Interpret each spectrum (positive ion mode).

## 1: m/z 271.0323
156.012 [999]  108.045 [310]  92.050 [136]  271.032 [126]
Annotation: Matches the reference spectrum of sulfamethizole. Formula C9H10N4O2S2, ion [M+H]+, structure c1cc(S(=O)(=O)Nc2nnc(C)s2)ccc1N. Belongs to Benzenoids / Benzene and substituted derivatives. Retention 4.6 min.
Peaks:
  271.032: C9H11N4O2S2+ (precursor)
  156.012: C6H6NO2S+ (piece *S(=O)(=O)c1ccc(N)cc1)
  108.045: C6H6NO+ (C3H5N3OS2 lost)
  92.050: C6H6N+ (piece *c1ccc(N)cc1)

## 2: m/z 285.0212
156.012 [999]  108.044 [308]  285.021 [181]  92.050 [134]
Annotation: Level 2: Sulfachloropyridazine | C10H9ClN4O2S | [M+H]+ | Nc1ccc(S(=O)(=O)Nc2ccc(Cl)nn2)cc1. Compound class: Benzene and substituted derivatives. Retention 5.3 min.
Peaks:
  285.021: C10H10ClN4O2S+ (precursor)
  156.012: C6H6NO2S+ (piece *S(=O)(=O)c1ccc(N)cc1)
  108.044: C6H6NO+ (C4H4ClN3OS lost)
  92.050: C6H6N+ (piece *c1ccc(N)cc1)

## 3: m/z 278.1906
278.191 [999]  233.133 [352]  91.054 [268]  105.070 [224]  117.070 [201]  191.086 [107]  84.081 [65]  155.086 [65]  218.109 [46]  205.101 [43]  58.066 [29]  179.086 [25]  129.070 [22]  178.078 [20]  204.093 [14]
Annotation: C20H23N, seen as [M+H]+. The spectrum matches Amitriptyline, CN(C)CCC=C1c2ccccc2CCc2ccccc21 (MSI level 2). Class: Dibenzocycloheptenes. Retention 7.0 min.
Peaks:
  278.191: C20H24N+ (precursor)
  233.133: C18H17+ (C2H7N lost)
  218.109: C17H14+•
  205.101: C16H13+ (piece *C=C1c2ccccc2CCc2ccccc21)
  191.086: C15H11+ (C5H13N lost)
  179.086: C14H11+ (C6H13N lost)
  155.086: C12H11+ (C8H13N lost)
  129.070: C10H9+ (C10H15N lost)
  117.070: C9H9+ (C11H15N lost)
  105.070: C8H9+ (C12H15N lost)
  91.054: C7H7+ benzyl/tropylium
  84.081: C5H10N+ (C15H14 lost)
  58.066: C3H8N+ dimethyliminium

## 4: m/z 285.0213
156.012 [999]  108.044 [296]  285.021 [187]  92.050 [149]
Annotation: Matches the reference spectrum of Sulfachloropyridazine. Formula C10H9ClN4O2S, ion [M+H]+, structure Nc1ccc(S(=O)(=O)Nc2ccc(Cl)nn2)cc1. Stereochemistry is not determined. (Benzene and substituted derivatives). Retention 5.4 min.
Peaks:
  285.021: C10H10ClN4O2S+ (precursor)
  156.012: C6H6NO2S+ (piece *S(=O)(=O)c1ccc(N)cc1)
  108.044: C6H6NO+ (C4H4ClN3OS lost)
  92.050: C6H6N+ (piece *c1ccc(N)cc1)

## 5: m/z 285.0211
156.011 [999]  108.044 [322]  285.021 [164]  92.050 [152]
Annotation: Putatively Sulfachloropyridazine (C10H9ClN4O2S, [M+H]+): Nc1ccc(S(=O)(=O)Nc2ccc(Cl)nn2)cc1. (Benzenoids / Benzene and substituted derivatives). Retention 5.0 min.
Peaks:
  285.021: C10H10ClN4O2S+ (precursor)
  156.011: C6H6NO2S+ (piece *S(=O)(=O)c1ccc(N)cc1)
  108.044: C6H6NO+ (C4H4ClN3OS lost)
  92.050: C6H6N+ (piece *c1ccc(N)cc1)

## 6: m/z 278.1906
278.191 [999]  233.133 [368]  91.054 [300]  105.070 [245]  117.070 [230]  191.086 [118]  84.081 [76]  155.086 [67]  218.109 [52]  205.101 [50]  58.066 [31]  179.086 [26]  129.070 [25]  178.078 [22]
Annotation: C20H23N, seen as [M+H]+. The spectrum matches Amitriptyline, CN(C)CCC=C1c2ccccc2CCc2ccccc21 (MSI level 2). Regioisomers cannot be ruled out by MS2. Belongs to Benzenoids > Dibenzocycloheptenes. Retention 6.9 min.
Peaks:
  278.191: C20H24N+ (precursor)
  233.133: C18H17+ (C2H7N lost)
  218.109: C17H14+•
  205.101: C16H13+ (piece *C=C1c2ccccc2CCc2ccccc21)
  191.086: C15H11+ (C5H13N lost)
  179.086: C14H11+ (C6H13N lost)
  155.086: C12H11+ (C8H13N lost)
  129.070: C10H9+ (C10H15N lost)
  117.070: C9H9+ (C11H15N lost)
  105.070: C8H9+ (C12H15N lost)
  91.054: C7H7+ benzyl/tropylium
  84.081: C5H10N+ (C15H14 lost)
  58.066: C3H8N+ dimethyliminium

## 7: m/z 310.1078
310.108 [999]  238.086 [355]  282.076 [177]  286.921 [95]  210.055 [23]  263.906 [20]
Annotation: The ion is C18H16NO4+. (p = 0.98). Retention 3.6 min.
Peaks:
  310.108: C18H16NO4+ (precursor)
  282.076: C16H12NO4+ (C2H4 lost)
  238.086: C15H12NO2+ (C3H4O2 lost)
  210.055: C13H8NO2+ (C5H8O2 lost)

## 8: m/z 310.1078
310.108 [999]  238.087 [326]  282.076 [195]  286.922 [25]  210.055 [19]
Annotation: The ion is C18H16NO4+. (p = 0.98). Retention 3.7 min.
Peaks:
  310.108: C18H16NO4+ (precursor)
  282.076: C16H12NO4+ (C2H4 lost)
  238.087: C15H12NO2+ (C3H4O2 lost)
  210.055: C13H8NO2+ (C5H8O2 lost)
Possible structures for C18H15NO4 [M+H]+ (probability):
  ethyl 4-(1,3-dioxo-4H-isoquinolin-2-yl)benzoate, CCOC(=O)c1ccc(N2C(=O)Cc3ccccc3C2=O)cc1 0.08
  ethyl 2-(4-hydroxyphenyl)-4-oxoquinoline-1-carboxylate, CCOC(=O)n1c(-c2ccc(O)cc2)cc(=O)c2ccccc21 0.03
  ethyl N-(2-oxo-3-phenylchromen-7-yl)carbamate, CCOC(=O)Nc1ccc2cc(-c3ccccc3)c(=O)oc2c1 0.03
  none of these 0.86

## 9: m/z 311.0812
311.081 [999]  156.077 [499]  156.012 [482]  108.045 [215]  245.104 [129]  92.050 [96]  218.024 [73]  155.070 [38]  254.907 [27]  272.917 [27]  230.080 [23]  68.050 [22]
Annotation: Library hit: Sulfadimethoxine; C12H14N4O4S; [M+H]+; COc1cc(NS(=O)(=O)c2ccc(N)cc2)nc(OC)n1. Could also be Sulfadoxine (COc1ncnc(NS(=O)(=O)c2ccc(N)cc2)c1OC). Belongs to Benzenoids / Benzene and substituted derivatives. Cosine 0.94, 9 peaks. Retention 0.9 min.
Peaks:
  311.081: C12H15N4O4S+ (precursor)
  245.104: C12H13N4O2+ (H2O2S lost)
  218.024: C6H8N3O4S+ (C6H7N lost)
  156.077: C6H10N3O2+ (C6H5NO2S lost)
  156.012: C6H6NO2S+ (C6H9N3O2 lost)
  108.045: C6H6NO+
  92.050: C6H6N+

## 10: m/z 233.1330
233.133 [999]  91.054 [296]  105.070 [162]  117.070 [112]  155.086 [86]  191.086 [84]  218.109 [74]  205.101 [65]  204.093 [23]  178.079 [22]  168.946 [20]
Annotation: The ion is C18H17+. (p = 1.00). Retention 7.1 min.
Peaks:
  233.133: C18H17+ (precursor)
  218.109: C17H14+•
  205.101: C16H13+ (C2H4 lost)
  191.086: C15H11+ (C3H6 lost)
  155.086: C12H11+ (C6H6 lost)
  117.070: C9H9+ (C9H8 lost)
  105.070: C8H9+ (C10H8 lost)
  91.054: C7H7+ (C11H10 lost)

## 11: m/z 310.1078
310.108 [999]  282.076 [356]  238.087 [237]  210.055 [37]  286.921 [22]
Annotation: Tentative composition C18H16NO4+. (p = 0.58). Retention 3.8 min.
Peaks:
  310.108: C18H16NO4+ (precursor)
  282.076: C16H12NO4+ (C2H4 lost)
  238.087: C15H12NO2+ (C3H4O2 lost)
  210.055: C13H8NO2+ (C5H8O2 lost)

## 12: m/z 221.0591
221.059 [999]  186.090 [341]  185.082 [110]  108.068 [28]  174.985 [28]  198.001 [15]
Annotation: Ion C10H10ClN4+, likely [M+H]+ of C10H9ClN4; structure open. (p = 0.98). Retention 5.0 min.
Peaks:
  221.059: C10H10ClN4+ (precursor)
  186.090: C10H10N4+•
  185.082: C10H9N4+ (HCl lost)
Possible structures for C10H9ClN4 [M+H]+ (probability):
  4-N-(6-chloropyridazin-3-yl)benzene-1,4-diamine, Nc1ccc(Nc2ccc(Cl)nn2)cc1 0.15
  4-N-(5-chloropyrimidin-2-yl)benzene-1,4-diamine, Nc1ccc(Nc2ncc(Cl)cn2)cc1 0.04
  Nc1ccc(Nc2nccc(Cl)n2)cc1 (in silico) 0.03
  none of these 0.78

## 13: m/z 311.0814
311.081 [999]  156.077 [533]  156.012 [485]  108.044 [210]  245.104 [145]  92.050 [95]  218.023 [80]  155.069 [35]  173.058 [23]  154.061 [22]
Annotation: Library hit: Sulfadimethoxine; C12H14N4O4S; [M+H]+; COc1cc(NS(=O)(=O)c2ccc(N)cc2)nc(OC)n1. Regioisomers cannot be ruled out by MS2. Compound class: Benzene and substituted derivatives. Retention 6.8 min.
Peaks:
  311.081: C12H15N4O4S+ (precursor)
  245.104: C12H13N4O2+ (H2O2S lost)
  218.023: C6H8N3O4S+ (piece *S(=O)(=O)Nc1cc(OC)nc(OC)n1)
  156.077: C6H10N3O2+ (piece *Nc1cc(OC)nc(OC)n1)
  156.012: C6H6NO2S+ (piece *S(=O)(=O)c1ccc(N)cc1)
  154.061: C6H8N3O2+ (piece *Nc1cc(OC)nc(OC)n1)
  108.044: C6H6NO+
  92.050: C6H6N+ (piece *c1ccc(N)cc1)

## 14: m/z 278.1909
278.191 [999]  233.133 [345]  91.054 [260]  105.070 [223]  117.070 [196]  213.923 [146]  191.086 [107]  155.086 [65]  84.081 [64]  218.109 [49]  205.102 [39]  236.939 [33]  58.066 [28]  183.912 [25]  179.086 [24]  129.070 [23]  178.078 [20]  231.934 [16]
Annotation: The ion is C20H24N+. Likely class: Dibenzocycloheptenes. (p = 1.00). Retention 7.3 min.
Peaks:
  278.191: C20H24N+ (precursor)
  233.133: C18H17+ (C2H7N lost)
  218.109: C17H14+•
  205.102: C16H13+ (C4H11N lost)
  191.086: C15H11+ (C5H13N lost)
  179.086: C14H11+ (C6H13N lost)
  155.086: C12H11+ (C8H13N lost)
  129.070: C10H9+ (C10H15N lost)
  117.070: C9H9+ (C11H15N lost)
  105.070: C8H9+ (C12H15N lost)
  91.054: C7H7+ (C13H17N lost)
  84.081: C5H10N+ (C15H14 lost)
  58.066: C3H8N+

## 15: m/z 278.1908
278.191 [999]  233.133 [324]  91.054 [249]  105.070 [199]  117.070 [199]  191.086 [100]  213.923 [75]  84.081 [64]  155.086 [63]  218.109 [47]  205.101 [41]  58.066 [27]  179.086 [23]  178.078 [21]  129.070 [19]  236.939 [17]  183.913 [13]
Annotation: [M+H]+, C20H23N, CN(C)CCC=C1c2ccccc2CCc2ccccc21, Amitriptyline [level 2] Regioisomers cannot be ruled out by MS2. (Benzenoids / Dibenzocycloheptenes). Retention 7.2 min.
Peaks:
  278.191: C20H24N+ (precursor)
  233.133: C18H17+ (C2H7N lost)
  218.109: C17H14+•
  205.101: C16H13+ (piece *C=C1c2ccccc2CCc2ccccc21)
  191.086: C15H11+ (C5H13N lost)
  179.086: C14H11+ (C6H13N lost)
  155.086: C12H11+ (C8H13N lost)
  129.070: C10H9+ (C10H15N lost)
  117.070: C9H9+ (C11H15N lost)
  105.070: C8H9+ (C12H15N lost)
  91.054: C7H7+ benzyl/tropylium
  84.081: C5H10N+ (C15H14 lost)
  58.066: C3H8N+ dimethyliminium

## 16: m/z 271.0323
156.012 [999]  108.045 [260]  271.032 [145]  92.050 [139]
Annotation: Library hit: sulfamethizole; C9H10N4O2S2; [M+H]+; Cc1nnc(NS(=O)(=O)c2ccc(N)cc2)s1. Belongs to Benzenoids / Benzene and substituted derivatives. Retention 4.7 min.
Peaks:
  271.032: C9H11N4O2S2+ (precursor)
  156.012: C6H6NO2S+ (piece *S(=O)(=O)c1ccc(N)cc1)
  108.045: C6H6NO+ (C3H5N3OS2 lost)
  92.050: C6H6N+ (piece *c1ccc(N)cc1)

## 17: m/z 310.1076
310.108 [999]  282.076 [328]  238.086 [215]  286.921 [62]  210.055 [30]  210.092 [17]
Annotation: The ion is C18H16NO4+. (p = 0.98). Retention 4.0 min.
Peaks:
  310.108: C18H16NO4+ (precursor)
  282.076: C16H12NO4+ (C2H4 lost)
  238.086: C15H12NO2+ (C3H4O2 lost)
  210.092: C14H12NO+ (C4H4O3 lost)
  210.055: C13H8NO2+ (C5H8O2 lost)
Possible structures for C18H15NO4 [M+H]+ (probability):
  ethyl 4-(1,3-dioxo-4H-isoquinolin-2-yl)benzoate, CCOC(=O)c1ccc(N2C(=O)Cc3ccccc3C2=O)cc1 0.08
  ethyl 2-(4-hydroxyphenyl)-4-oxoquinoline-1-carboxylate, CCOC(=O)n1c(-c2ccc(O)cc2)cc(=O)c2ccccc21 0.03
  ethyl N-(2-oxo-3-phenylchromen-7-yl)carbamate, CCOC(=O)Nc1ccc2cc(-c3ccccc3)c(=O)oc2c1 0.03
  none of these 0.86

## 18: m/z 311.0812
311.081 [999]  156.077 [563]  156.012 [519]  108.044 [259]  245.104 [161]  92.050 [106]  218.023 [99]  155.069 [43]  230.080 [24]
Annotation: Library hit: Sulfadimethoxine; C12H14N4O4S; [M+H]+; c1cc(S(=O)(=O)Nc2cc(OC)nc(OC)n2)ccc1N. Class: Benzenoids / Benzene and substituted derivatives. Retention 6.8 min.
Peaks:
  311.081: C12H15N4O4S+ (precursor)
  245.104: C12H13N4O2+ (H2O2S lost)
  218.023: C6H8N3O4S+ (piece *S(=O)(=O)Nc1cc(OC)nc(OC)n1)
  156.077: C6H10N3O2+ (piece *Nc1cc(OC)nc(OC)n1)
  156.012: C6H6NO2S+ (piece *S(=O)(=O)c1ccc(N)cc1)
  108.044: C6H6NO+
  92.050: C6H6N+ (piece *c1ccc(N)cc1)

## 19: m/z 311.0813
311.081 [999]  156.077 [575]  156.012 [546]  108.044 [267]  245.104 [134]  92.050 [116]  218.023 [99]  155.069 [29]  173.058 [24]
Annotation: Putatively Sulfadimethoxine (C12H14N4O4S, [M+H]+): COc1cc(NS(=O)(=O)c2ccc(N)cc2)nc(OC)n1 Ambiguous: Sulfadoxine (COc1ncnc(NS(=O)(=O)c2ccc(N)cc2)c1OC) fits too. Belongs to Benzenoids > Benzene and substituted derivatives. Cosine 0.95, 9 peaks. Retention 0.8 min.
Peaks:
  311.081: C12H15N4O4S+ (precursor)
  245.104: C12H13N4O2+ (H2O2S lost)
  218.023: C6H8N3O4S+ (C6H7N lost)
  156.077: C6H10N3O2+ (C6H5NO2S lost)
  156.012: C6H6NO2S+ (C6H9N3O2 lost)
  108.044: C6H6NO+
  92.050: C6H6N+

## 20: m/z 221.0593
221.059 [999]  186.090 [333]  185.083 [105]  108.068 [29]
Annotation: Ion C10H10ClN4+, likely [M+H]+ of C10H9ClN4; structure open. (p = 0.98). Retention 1.2 min.
Peaks:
  221.059: C10H10ClN4+ (precursor)
  186.090: C10H10N4+•
  185.083: C10H9N4+ (HCl lost)
Possible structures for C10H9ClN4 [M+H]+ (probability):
  4-N-(6-chloropyridazin-3-yl)benzene-1,4-diamine, Nc1ccc(Nc2ccc(Cl)nn2)cc1 0.15
  4-N-(5-chloropyrimidin-2-yl)benzene-1,4-diamine, Nc1ccc(Nc2ncc(Cl)cn2)cc1 0.04
  Nc1ccc(Nc2nccc(Cl)n2)cc1 (in silico) 0.03
  none of these 0.78

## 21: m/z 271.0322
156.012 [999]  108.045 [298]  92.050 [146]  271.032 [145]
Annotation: Neutral formula C9H10N4O2S2 ([M+H]+); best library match sulfamethizole, SMILES Cc1nnc(NS(=O)(=O)c2ccc(N)cc2)s1. Stereochemistry is not determined. Compound class: Benzene and substituted derivatives. Retention 4.5 min.
Peaks:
  271.032: C9H11N4O2S2+ (precursor)
  156.012: C6H6NO2S+ (piece *S(=O)(=O)c1ccc(N)cc1)
  108.045: C6H6NO+ (C3H5N3OS2 lost)
  92.050: C6H6N+ (piece *c1ccc(N)cc1)

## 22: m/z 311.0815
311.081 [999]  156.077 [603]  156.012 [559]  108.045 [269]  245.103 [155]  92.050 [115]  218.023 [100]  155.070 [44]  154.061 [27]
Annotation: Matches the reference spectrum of Sulfadimethoxine. Formula C12H14N4O4S, ion [M+H]+, structure COc1cc(NS(=O)(=O)c2ccc(N)cc2)nc(OC)n1. Could also be Sulfadoxine (COc1ncnc(NS(=O)(=O)c2ccc(N)cc2)c1OC). Compound class: Benzenoids > Benzene and substituted derivatives. Retention 6.6 min.
Peaks:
  311.081: C12H15N4O4S+ (precursor)
  245.103: C12H13N4O2+ (H2O2S lost)
  218.023: C6H8N3O4S+ (C6H7N lost)
  156.077: C6H10N3O2+ (C6H5NO2S lost)
  156.012: C6H6NO2S+ (C6H9N3O2 lost)
  155.070: C8H11O3+ (C4H4N4OS lost)
  154.061: C6H8N3O2+ (C6H7NO2S lost)
  108.045: C6H6NO+
  92.050: C6H6N+

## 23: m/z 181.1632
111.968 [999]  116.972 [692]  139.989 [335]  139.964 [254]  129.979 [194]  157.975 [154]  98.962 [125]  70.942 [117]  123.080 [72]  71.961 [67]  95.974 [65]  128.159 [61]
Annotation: Unassigned. Retention 1.8 min.

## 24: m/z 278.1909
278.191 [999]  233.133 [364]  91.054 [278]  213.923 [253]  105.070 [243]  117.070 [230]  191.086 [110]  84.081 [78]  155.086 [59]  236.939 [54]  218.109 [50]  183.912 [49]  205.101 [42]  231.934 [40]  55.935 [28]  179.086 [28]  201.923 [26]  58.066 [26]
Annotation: The ion is C20H24N+. Likely class: Dibenzocycloheptenes. (p = 1.00). Retention 7.3 min.
Peaks:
  278.191: C20H24N+ (precursor)
  233.133: C18H17+ (C2H7N lost)
  218.109: C17H14+•
  205.101: C16H13+ (C4H11N lost)
  191.086: C15H11+ (C5H13N lost)
  179.086: C14H11+ (C6H13N lost)
  155.086: C12H11+ (C8H13N lost)
  117.070: C9H9+ (C11H15N lost)
  105.070: C8H9+ (C12H15N lost)
  91.054: C7H7+ (C13H17N lost)
  84.081: C5H10N+ (C15H14 lost)
  58.066: C3H8N+

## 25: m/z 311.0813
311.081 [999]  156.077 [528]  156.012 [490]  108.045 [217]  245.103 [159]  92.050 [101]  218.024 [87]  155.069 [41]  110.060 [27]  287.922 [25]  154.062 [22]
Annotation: [M+H]+, C12H14N4O4S, COc1cc(NS(=O)(=O)c2ccc(N)cc2)nc(OC)n1, Sulfadimethoxine [level 2] No standard was run, so an isomer is possible. Class: Benzenoids / Benzene and substituted derivatives. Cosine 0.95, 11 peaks. Retention 0.7 min.
Peaks:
  311.081: C12H15N4O4S+ (precursor)
  245.103: C12H13N4O2+ (H2O2S lost)
  218.024: C6H8N3O4S+ (piece *S(=O)(=O)Nc1cc(OC)nc(OC)n1)
  156.077: C6H10N3O2+ (piece *Nc1cc(OC)nc(OC)n1)
  156.012: C6H6NO2S+ (piece *S(=O)(=O)c1ccc(N)cc1)
  154.062: C6H8N3O2+ (piece *Nc1cc(OC)nc(OC)n1)
  110.060: C6H8NO+
  108.045: C6H6NO+
  92.050: C6H6N+ (piece *c1ccc(N)cc1)

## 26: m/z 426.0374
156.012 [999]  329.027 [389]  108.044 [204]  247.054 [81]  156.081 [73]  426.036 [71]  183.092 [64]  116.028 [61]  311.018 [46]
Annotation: Ion C15H16N5O4S3+, likely [M+H]+ of C15H15N5O4S3; structure open. Likely class: Benzene and substituted derivatives. (p = 1.00). Retention 7.0 min.
Peaks:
  426.036: C15H16N5O4S3+ (precursor)
  247.054: C12H11N2O2S+ (C3H5N3O2S2 lost)
  156.081: C11H10N+
  156.012: C6H6NO2S+
  116.028: C3H6N3S+
  108.044: C6H6NO+
Possible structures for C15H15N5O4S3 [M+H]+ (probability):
  Cc1nnc(NS(=O)(=O)c2ccc(NS(=O)(=O)c3ccc(N)cc3)cc2)s1 (in silico) 0.22
  none of these 0.78

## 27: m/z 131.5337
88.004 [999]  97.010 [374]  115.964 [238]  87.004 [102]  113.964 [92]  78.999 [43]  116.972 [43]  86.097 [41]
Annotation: Unknown. Retention 5.1 min.

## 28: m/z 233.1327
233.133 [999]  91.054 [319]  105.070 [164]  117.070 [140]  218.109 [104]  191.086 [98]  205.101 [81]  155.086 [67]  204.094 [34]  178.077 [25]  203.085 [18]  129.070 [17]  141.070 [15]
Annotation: The ion is C18H17+. (p = 1.00). Retention 7.0 min.
Peaks:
  233.133: C18H17+ (precursor)
  218.109: C17H14+•
  205.101: C16H13+ (C2H4 lost)
  204.094: C16H12+•
  203.085: C16H11+ (C2H6 lost)
  191.086: C15H11+ (C3H6 lost)
  155.086: C12H11+ (C6H6 lost)
  141.070: C11H9+ (C7H8 lost)
  129.070: C10H9+ (C8H8 lost)
  117.070: C9H9+ (C9H8 lost)
  105.070: C8H9+ (C10H8 lost)
  91.054: C7H7+ (C11H10 lost)

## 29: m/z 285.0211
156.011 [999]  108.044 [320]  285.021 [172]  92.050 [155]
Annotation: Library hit: Sulfachloropyridazine; C10H9ClN4O2S; [M+H]+; Nc1ccc(S(=O)(=O)Nc2ccc(Cl)nn2)cc1. Compound class: Benzenoids > Benzene and substituted derivatives. Retention 5.2 min.
Peaks:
  285.021: C10H10ClN4O2S+ (precursor)
  156.011: C6H6NO2S+ (piece *S(=O)(=O)c1ccc(N)cc1)
  108.044: C6H6NO+ (C4H4ClN3OS lost)
  92.050: C6H6N+ (piece *c1ccc(N)cc1)

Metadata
Acquired on: Q Exactive
Run type: pooled QC
Method: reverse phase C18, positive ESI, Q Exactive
Dataset: Burger ingredients common human diet
